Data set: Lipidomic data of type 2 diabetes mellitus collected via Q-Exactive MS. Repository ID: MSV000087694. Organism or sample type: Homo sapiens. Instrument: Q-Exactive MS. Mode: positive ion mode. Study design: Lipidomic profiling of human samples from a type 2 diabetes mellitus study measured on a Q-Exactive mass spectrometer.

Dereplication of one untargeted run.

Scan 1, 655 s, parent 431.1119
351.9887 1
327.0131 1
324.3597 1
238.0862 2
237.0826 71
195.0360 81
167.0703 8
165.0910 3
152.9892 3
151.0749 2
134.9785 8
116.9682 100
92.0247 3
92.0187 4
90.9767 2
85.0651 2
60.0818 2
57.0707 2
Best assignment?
Not annotated.

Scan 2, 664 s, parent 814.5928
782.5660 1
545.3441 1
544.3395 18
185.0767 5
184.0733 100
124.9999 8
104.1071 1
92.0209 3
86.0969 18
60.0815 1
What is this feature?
Unassigned.

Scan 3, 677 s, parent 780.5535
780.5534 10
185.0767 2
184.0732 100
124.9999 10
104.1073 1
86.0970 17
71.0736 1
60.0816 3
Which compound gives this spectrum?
[M+H]+ of PC 36:5, C44H78NO8P (rule-based lipid annotation).
Peak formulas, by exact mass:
780.5534 = C44H79NO8P+ (precursor)
184.0732 = C5H15NO4P+
124.9999 = C2H6O4P+
86.0970 = C5H12N+

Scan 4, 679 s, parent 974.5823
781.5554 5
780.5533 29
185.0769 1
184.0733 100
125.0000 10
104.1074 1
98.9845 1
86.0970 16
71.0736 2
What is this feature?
Unknown.

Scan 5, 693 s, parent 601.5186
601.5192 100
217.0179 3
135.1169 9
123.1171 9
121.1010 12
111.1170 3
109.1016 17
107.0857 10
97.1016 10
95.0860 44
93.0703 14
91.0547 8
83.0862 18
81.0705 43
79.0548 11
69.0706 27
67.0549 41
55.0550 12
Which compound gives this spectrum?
Ion formula C39H69O4+; adduct and structure open. Likely class: Glycerolipids. (p = 0.99).
Peak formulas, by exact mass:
601.5192 = C39H69O4+ (precursor)
135.1169 = C10H15+
123.1171 = C9H15+
121.1010 = C9H13+
111.1170 = C8H15+
109.1016 = C8H13+
107.0857 = C8H11+
97.1016 = C7H13+
95.0860 = C7H11+
93.0703 = C7H9+
91.0547 = C7H7+
83.0862 = C6H11+
81.0705 = C6H9+
79.0548 = C6H7+
69.0706 = C5H9+
67.0549 = C5H7+
55.0550 = C4H7+

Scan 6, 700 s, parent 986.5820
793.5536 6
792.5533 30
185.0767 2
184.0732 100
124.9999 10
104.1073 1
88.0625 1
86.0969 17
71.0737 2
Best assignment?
No annotation.
